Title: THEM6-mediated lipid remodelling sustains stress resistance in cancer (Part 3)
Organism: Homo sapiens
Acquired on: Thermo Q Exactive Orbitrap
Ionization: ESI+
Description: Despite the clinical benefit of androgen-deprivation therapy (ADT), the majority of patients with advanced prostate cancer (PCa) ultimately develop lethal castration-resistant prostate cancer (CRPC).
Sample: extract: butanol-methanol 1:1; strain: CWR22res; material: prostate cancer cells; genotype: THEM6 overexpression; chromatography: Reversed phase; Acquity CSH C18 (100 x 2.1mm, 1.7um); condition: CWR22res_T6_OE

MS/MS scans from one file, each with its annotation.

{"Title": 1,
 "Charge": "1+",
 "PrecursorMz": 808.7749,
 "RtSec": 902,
 "data": {"57.070": [32, "C4H9+"], "66.050": 23, "71.085": [35, "C5H11+"], "265.704": 30, "535.507": [100, "C35H67O3+"], "537.521": [81, "C35H69O3+"], "549.479": 27}}
Assignment: C51H102NO5+; most likely C51H98O5 as [M+NH4]+. No structure assigned. Class: Glycerolipids.

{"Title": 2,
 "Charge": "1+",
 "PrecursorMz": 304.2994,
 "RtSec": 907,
 "data": {"69.070": [9, "C5H9+"], "82.001": 6, "111.117": [58, "C8H15+"], "122.040": 7, "164.929": 7, "199.168": 16, "212.235": 7, "304.298": [100, "C21H38N+ (precursor)"]}}
Assignment: Composition C21H38N+; not identified further.

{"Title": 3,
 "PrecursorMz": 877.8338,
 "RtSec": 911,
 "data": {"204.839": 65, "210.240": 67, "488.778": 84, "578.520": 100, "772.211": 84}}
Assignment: No confident match or formula.

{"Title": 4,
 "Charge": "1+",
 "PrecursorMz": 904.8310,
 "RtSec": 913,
 "data": {"67.059": 3, "71.086": 2, "81.070": 4, "97.101": 3, "109.101": [5, "C8H13+"], "110.114": 3, "123.117": 2, "135.116": 2, "190.157": 2, "239.048": 2, "265.251": [7, "C18H33O+"], "299.096": 3, "341.003": 2, "341.303": 3, "372.653": 3, "386.878": 3, "577.519": [22, "C37H69O4+"], "579.532": [4, "C37H71O4+"], "603.534": [46, "C39H71O4+"], "605.549": [100, "C39H73O4+"], "607.562": 4, "631.564": [21, "C41H75O4+"]}}
Assignment: Level 3: TG 54:2 | C57H106O6 | [M+NH4]+.

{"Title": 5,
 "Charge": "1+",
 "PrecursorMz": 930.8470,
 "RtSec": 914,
 "data": {"95.086": [38, "C7H11+"], "147.115": 37, "163.022": [35, "C5H7O6+"], "351.935": 42, "603.530": [84, "C39H71O4+"], "605.552": 86, "607.570": 82, "624.210": 42, "629.547": [100, "C41H73O4+"], "631.561": 83, "696.540": 41}}
Assignment: Lipid: TG 56:3 (C59H108O6, [M+NH4]+).

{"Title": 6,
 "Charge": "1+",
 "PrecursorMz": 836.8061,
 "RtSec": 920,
 "data": {"69.070": [5, "C5H9+"], "71.085": [29, "C5H11+"], "83.085": [5, "C6H11+"], "85.101": [28, "C6H13+"], "97.101": [9, "C7H13+"], "111.116": [6, "C8H15+"], "132.080": 4, "156.115": 4, "239.235": 5, "346.143": 6, "477.009": 5, "537.524": [44, "C35H69O3+"], "551.502": [10, "C35H67O4+"], "563.538": [100, "C37H71O3+"], "565.550": 17, "577.513": 16, "579.530": [7, "C37H71O4+"], "581.603": 5, "706.814": 5, "732.860": 5}}
Assignment: C53H106NO5+; most likely C53H102O5 as [M+NH4]+. No structure assigned. Class: Glycerolipids.

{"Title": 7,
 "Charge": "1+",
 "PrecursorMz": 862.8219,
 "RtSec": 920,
 "data": {"69.070": [17, "C5H9+"], "71.085": [34, "C5H11+"], "81.070": [18, "C6H9+"], "83.086": [18, "C6H11+"], "85.101": [45, "C6H13+"], "103.024": 16, "204.229": 18, "275.735": 18, "278.884": 18, "484.670": 18, "563.536": [56, "C37H71O3+"], "565.551": 41, "577.516": [68, "C37H69O4+"], "589.555": [100, "C39H73O3+"], "605.547": [22, "C39H73O4+"], "773.235": 22}}
Assignment: Tentative composition C55H108NO5+.

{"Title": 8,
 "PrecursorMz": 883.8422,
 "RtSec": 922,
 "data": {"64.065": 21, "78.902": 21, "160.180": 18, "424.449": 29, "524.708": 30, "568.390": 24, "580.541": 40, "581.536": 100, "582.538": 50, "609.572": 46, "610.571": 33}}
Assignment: No annotation.

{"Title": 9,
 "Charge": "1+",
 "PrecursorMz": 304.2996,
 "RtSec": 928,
 "data": {"53.902": 3, "69.070": [5, "C5H9+"], "91.054": [6, "C7H7+"], "111.116": [38, "C8H15+"], "164.930": 5, "178.894": 5, "199.169": 9, "243.813": 5, "304.299": [100, "C21H38N+ (precursor)"]}}
Assignment: Composition C21H38N+; not identified further.

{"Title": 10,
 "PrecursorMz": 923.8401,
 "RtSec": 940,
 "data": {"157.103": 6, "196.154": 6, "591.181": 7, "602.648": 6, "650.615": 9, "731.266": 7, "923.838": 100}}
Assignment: No confident match or formula.

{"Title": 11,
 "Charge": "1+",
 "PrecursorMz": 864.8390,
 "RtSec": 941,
 "data": {"71.086": [32, "C5H11+"], "85.101": [23, "C6H13+"], "128.999": 18, "145.038": 18, "180.140": 18, "191.084": 18, "365.129": 22, "551.499": [24, "C35H67O4+"], "565.552": [38, "C37H73O3+"], "579.532": [100, "C37H71O4+"], "591.572": 39, "607.560": 36, "777.100": 22}}
Assignment: Tentative composition C55H110NO5+.

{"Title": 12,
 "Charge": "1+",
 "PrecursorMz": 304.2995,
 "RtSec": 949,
 "data": {"69.070": [4, "C5H9+"], "111.116": [34, "C8H15+"], "125.168": 4, "159.173": 5, "164.930": 16, "199.169": 9, "241.081": 4, "304.299": [100, "C21H38N+ (precursor)"]}}
Assignment: Composition C21H38N+; not identified further.

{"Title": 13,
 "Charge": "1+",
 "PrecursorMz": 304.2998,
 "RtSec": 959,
 "data": {"59.005": 4, "68.070": 4, "69.070": [7, "C5H9+"], "72.904": 4, "91.054": [10, "C7H7+"], "95.096": 4, "111.117": [40, "C8H15+"], "164.930": 11, "199.169": 11, "234.021": 6, "280.762": 6, "304.299": [100, "C21H38N+ (precursor)"]}}
Assignment: Composition C21H38N+; not identified further.

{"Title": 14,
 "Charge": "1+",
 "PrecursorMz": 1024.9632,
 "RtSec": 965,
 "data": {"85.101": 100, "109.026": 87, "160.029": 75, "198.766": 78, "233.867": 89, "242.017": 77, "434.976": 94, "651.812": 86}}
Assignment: No confident match or formula.

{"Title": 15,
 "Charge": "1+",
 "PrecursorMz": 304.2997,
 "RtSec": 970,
 "data": {"54.976": 4, "54.988": 3, "91.054": [7, "C7H7+"], "111.116": [45, "C8H15+"], "164.931": 10, "199.169": 10, "304.299": [100, "C21H38N+ (precursor)"]}}
Assignment: Composition C21H38N+; not identified further.

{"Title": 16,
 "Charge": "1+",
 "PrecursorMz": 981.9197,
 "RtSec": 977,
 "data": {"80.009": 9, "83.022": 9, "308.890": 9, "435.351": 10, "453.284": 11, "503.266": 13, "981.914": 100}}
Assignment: Unassigned.

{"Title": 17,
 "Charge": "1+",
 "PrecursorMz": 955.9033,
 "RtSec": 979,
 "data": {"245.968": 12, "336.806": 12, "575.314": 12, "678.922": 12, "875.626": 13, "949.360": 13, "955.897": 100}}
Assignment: No annotation.

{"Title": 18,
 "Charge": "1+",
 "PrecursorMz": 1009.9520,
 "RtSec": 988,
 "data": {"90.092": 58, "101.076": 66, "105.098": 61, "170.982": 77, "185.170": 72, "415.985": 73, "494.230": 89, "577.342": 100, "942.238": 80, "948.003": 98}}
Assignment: No annotation.

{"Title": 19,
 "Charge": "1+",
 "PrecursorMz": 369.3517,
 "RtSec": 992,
 "data": {"81.070": [9, "C6H9+"], "95.085": [11, "C7H11+"], "135.117": [13, "C10H15+"], "137.002": 8, "147.116": [21, "C11H15+"], "149.133": 11, "161.132": [20, "C12H17+"], "175.148": [9, "C13H19+"], "233.226": [14, "C17H29+"], "254.898": 16, "271.148": 9, "284.888": 11, "311.868": 8, "369.350": [100, "C27H45+ (precursor)"]}}
Assignment: Composition C27H45+; not identified further.
Structure candidates, most likely first: 0.07 5-beta-cholestan-3-beta,6-beta-diol, CC(C)CCCC(C)C1CCC2C3CC(O)C4CC(O)CCC4(C)C3CCC12C as [M+H-2H2O]+ | 0.03 CC(C)=CCCC(C)C1CCC2C3CC=C4CCCCC4(C)C3CCC12C as [M+H]+ | 0.90 none of these

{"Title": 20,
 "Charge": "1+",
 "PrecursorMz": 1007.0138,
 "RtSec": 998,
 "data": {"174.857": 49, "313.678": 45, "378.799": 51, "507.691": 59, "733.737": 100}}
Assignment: No annotation.

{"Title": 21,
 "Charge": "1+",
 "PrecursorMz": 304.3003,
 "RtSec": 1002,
 "data": {"69.070": [9, "C5H9+"], "111.116": [46, "C8H15+"], "113.059": 7, "164.930": 9, "199.169": 18, "212.237": [8, "C14H30N+ loss of C7H8"], "254.778": 5, "295.351": 6, "304.298": [100, "C21H38N+ (precursor)"]}}
Assignment: Composition C21H38N+; not identified further.

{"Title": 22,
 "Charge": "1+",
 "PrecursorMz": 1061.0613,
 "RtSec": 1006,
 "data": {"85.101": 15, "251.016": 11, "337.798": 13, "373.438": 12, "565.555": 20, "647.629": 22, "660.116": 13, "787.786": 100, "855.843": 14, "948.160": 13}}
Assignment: Not annotated.
